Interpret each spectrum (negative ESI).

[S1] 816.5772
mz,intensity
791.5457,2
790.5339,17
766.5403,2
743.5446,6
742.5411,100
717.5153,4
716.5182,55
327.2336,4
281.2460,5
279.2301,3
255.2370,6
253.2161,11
Fragments: 716.5182 C39H75NO8P-, 327.2336 C22H31O2-, 253.2161 C16H29O2-. Composition C44H83NO10P-; not identified further. Class: Glycerophospholipids. Estimated probability 0.99. Eluted at 0.6 min.

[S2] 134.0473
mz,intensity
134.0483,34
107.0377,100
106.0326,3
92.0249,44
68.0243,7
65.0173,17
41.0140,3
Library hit: Adenine; C5H5N5; [M-H]-; Nc1ncnc2[nH]cnc12. Class: Imidazopyrimidines. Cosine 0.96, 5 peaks. Eluted at 1.6 min.

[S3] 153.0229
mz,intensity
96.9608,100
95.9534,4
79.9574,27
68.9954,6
Likely formula C4H10O4S ([M-H]-, ion C4H9O4S-). Class: Organic sulfuric acids and derivatives. Estimated probability 0.99. Eluted at 0.4 min.
Possible structures for C4H10O4S [M-H]- (probability): 0.36 Butyl hydrogen sulfate, CCCCOS(=O)(=O)O | 0.05 2-methylpropyl hydrogen sulfate, CC(C)COS(=O)(=O)O | 0.59 something else

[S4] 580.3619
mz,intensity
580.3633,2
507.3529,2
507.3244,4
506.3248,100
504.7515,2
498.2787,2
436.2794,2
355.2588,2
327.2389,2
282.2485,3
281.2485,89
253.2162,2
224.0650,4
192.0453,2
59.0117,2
Fragment formulas: 506.3248 C25H49NO7P-, 281.2485 C18H33O2-. Composition C28H55NO9P-; not identified further. Class: Glycerophospholipids. Estimated probability 1.00. Eluted at 2.2 min.

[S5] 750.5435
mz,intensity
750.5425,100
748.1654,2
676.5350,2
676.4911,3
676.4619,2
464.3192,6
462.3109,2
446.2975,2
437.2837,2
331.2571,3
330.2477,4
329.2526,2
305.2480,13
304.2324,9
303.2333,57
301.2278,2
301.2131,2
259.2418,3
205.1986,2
[M-H]- of C43H78NO7P. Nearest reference: PE O-38:5; the fit is partial. Only the total of carbons and double bonds is known. Compound class: ether phosphatidylethanolamine. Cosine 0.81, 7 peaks. Eluted at 2.3 min.

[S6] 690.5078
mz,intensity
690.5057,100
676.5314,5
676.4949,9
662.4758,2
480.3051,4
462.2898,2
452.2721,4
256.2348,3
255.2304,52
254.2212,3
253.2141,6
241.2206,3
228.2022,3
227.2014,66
Fragment formulas: 676.4949 C36H71NO8P-, 227.2014 C14H27O2-. Likely formula C37H74NO8P ([M-H]-, ion C37H73NO8P-). Class: Glycerophospholipids. Estimated probability 0.97. Eluted at 2.5 min.
Possible structures for C37H74NO8P [M-H]- (probability): 0.17 CCCCCCCCCCCCCCCC(=O)OCC(COP(=O)(O)OCCN(C)C)OC(=O)CCCCCCCCCCCCC | 0.04 CCCCCCCCCCCCCCCC(=O)OC(COC(=O)CCCCCCCCCCCCC)COP(=O)(O)OCCCCN | 0.03 CCCCCCCCCCCCCCC(=O)OCC(COP(=O)(O)OCCCCN)OC(=O)CCCCCCCCCCCCCC | 0.03 CCCCCCCCCCCCCC(=O)OCC(COP(=O)(OCC)OCCN(C)C)OC(=O)CCCCCCCCCCCCC | 0.73 something else

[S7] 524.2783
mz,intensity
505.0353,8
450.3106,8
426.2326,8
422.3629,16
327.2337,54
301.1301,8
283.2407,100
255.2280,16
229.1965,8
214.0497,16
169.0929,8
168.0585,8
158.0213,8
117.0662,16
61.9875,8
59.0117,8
Fragments: 327.2337 C22H31O2-, 283.2407 C21H31-. [M-H]- of LPE 22:6, C27H44NO7P (rule-based lipid annotation). The chain is known only by its carbons and double bonds. Eluted at 1.9 min.

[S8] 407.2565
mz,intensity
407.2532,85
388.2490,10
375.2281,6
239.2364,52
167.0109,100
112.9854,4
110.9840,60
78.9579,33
Fragment formulas: 375.2281 C19H36O5P-, 239.2364 C16H31O-, 167.0109 C4H8O5P-, 110.9840 CH4O4P-, 78.9579 O3P-. Composition C20H40O6P-; not identified further. Estimated probability 0.95. Eluted at 0.5 min.

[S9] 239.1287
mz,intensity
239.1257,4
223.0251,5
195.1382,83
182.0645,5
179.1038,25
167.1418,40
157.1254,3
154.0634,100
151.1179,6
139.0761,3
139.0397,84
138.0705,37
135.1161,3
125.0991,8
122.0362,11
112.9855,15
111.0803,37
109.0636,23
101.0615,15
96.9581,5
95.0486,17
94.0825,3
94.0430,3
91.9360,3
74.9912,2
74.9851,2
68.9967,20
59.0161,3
Main product ions: 195.1382 C12H19O2-, 139.0397 C7H7O3-, 111.0803 C7H11O-. Composition C13H19O4-; not identified further. Estimated probability 0.97. Eluted at 0.5 min.

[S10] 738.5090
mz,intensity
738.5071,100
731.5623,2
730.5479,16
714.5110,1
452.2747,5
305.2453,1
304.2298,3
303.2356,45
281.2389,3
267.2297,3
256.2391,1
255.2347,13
Fragment formulas: 452.2747 C21H43NO7P-, 304.2298 C19H30NO2-, 255.2347 C16H31O2-. phosphatidylethanolamine; PE 16:0_20:4; C41H74NO8P; [M-H]-. Double-bond positions are not determined. Eluted at 2.4 min.

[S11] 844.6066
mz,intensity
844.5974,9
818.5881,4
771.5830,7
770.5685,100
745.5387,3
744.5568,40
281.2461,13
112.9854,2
Composition C46H87NO10P-; not identified further. Class: Glycerophospholipids. Estimated probability 0.99. Eluted at 0.6 min.

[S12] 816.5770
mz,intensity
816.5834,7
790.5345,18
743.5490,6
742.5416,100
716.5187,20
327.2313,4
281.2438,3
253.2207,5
Composition C44H83NO10P-; not identified further. Class: Glycerophospholipids. Estimated probability 0.99. Eluted at 2.4 min.

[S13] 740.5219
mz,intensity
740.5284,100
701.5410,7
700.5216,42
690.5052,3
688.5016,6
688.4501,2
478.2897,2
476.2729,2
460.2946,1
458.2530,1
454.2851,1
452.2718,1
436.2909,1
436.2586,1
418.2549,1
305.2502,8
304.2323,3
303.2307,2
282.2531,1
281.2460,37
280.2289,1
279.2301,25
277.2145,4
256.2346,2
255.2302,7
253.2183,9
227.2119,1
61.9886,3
Assigned ions: 305.2502 C20H33O2-, 253.2183 C16H29O2-. phosphatidylethanolamine; PE 18:1_18:2; C41H76NO8P; [M-H]-. Double-bond positions are not determined. Eluted at 0.6 min.

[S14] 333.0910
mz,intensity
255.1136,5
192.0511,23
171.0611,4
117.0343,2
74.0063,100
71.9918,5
Assigned ions: 117.0343 C8H5O-, 74.0063 C2H4NS-, 71.9918 C2H2NS-. C16H18N2O4S, seen as [M-H]-. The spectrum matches Penicillin G, CC1(C)SC2C(N=C(O)Cc3ccccc3)C(=O)N2C1C(=O)O (MSI level 2). Compound class: Organic acids and derivatives > Carboxylic acids and derivatives. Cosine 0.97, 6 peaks. Eluted at 2.2 min.

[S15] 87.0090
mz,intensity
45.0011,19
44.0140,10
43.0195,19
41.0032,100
Fragments: 43.0195 C2H3O-, 41.0032 C2HO-. Composition C3H3O3-; not identified further. Estimated probability 1.00. Eluted at 2.2 min.

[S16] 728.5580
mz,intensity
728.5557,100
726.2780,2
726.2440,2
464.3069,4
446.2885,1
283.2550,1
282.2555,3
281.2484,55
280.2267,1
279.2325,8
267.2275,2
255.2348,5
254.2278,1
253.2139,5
Likely formula C41H80NO7P ([M-H]-, ion C41H79NO7P-). Class: Glycerophospholipids. Estimated probability 0.93. Eluted at 2.3 min.

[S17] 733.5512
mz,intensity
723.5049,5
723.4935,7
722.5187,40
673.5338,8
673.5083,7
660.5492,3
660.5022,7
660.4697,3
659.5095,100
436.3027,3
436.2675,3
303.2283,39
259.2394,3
Peaks explained: 659.5095 C36H72N2O6P-, 303.2283 C15H31N2O4-. Composition C39H78N2O8P-; not identified further. Estimated probability 0.96. Eluted at 0.6 min.

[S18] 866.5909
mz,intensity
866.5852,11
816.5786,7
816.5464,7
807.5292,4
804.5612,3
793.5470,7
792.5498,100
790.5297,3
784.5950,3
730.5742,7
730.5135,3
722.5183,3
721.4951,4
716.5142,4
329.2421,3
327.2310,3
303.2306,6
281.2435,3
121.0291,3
Fragment formulas: 816.5786 C44H83NO10P-, 792.5498 C45H79NO8P-, 730.5742 C41H81NO7P-, 303.2306 C20H31O2-. Composition C48H85NO10P-; not identified further. Class: Glycerophospholipids. Estimated probability 0.93. Eluted at 1.9 min.

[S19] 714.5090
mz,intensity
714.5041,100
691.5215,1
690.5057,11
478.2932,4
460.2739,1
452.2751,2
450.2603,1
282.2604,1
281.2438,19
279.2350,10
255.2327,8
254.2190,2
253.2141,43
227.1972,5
Fragments: 478.2932 C23H45NO7P-, 255.2327 C16H31O2-. phosphatidylethanolamine; PE 16:0_18:2; C39H74NO8P; [M-H]-. Eluted at 2.5 min.

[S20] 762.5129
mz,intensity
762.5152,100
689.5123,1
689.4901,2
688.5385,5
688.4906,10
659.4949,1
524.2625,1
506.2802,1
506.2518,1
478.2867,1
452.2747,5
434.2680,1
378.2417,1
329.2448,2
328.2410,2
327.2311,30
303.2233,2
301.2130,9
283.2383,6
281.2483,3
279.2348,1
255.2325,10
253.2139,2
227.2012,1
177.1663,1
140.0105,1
Fragment formulas: 452.2747 C21H43NO7P-, 281.2483 C18H33O2-, 255.2325 C16H31O2-. Lipid: PE 16:0_22:6 (C43H74NO8P, [M-H]-). Double-bond positions are not determined. Eluted at 2.4 min.

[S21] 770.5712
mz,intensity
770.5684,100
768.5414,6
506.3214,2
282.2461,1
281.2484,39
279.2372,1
Main product ions: 506.3214 C25H49NO7P-, 281.2484 C18H33O2-. Likely formula C43H82NO8P ([M-H]-, ion C43H81NO8P-). Class: Glycerophospholipids. Estimated probability 0.99. Eluted at 2.4 min.

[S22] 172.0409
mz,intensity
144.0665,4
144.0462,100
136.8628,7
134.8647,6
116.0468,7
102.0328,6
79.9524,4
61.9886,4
Likely formula C10H7NO2 ([M-H]-, ion C10H6NO2-). Estimated probability 0.95. Eluted at 0.8 min.
Possible structures for C10H7NO2 [M-H]- (probability): 0.22 2-quinolinecarboxylic acid, O=C(O)c1ccc2ccccc2n1 | 0.06 N-Phenylmaleimide, O=C1C=CC(=O)N1c1ccccc1 | 0.72 something else

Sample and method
Species: Homo sapiens
Instrument: ABI Sciex 6600 TripleTOF
Study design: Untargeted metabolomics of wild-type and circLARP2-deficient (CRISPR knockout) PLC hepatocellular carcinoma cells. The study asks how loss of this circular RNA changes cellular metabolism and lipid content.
Genotype: wild type
Strain: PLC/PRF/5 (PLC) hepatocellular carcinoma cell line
Material: Cultured cells
Run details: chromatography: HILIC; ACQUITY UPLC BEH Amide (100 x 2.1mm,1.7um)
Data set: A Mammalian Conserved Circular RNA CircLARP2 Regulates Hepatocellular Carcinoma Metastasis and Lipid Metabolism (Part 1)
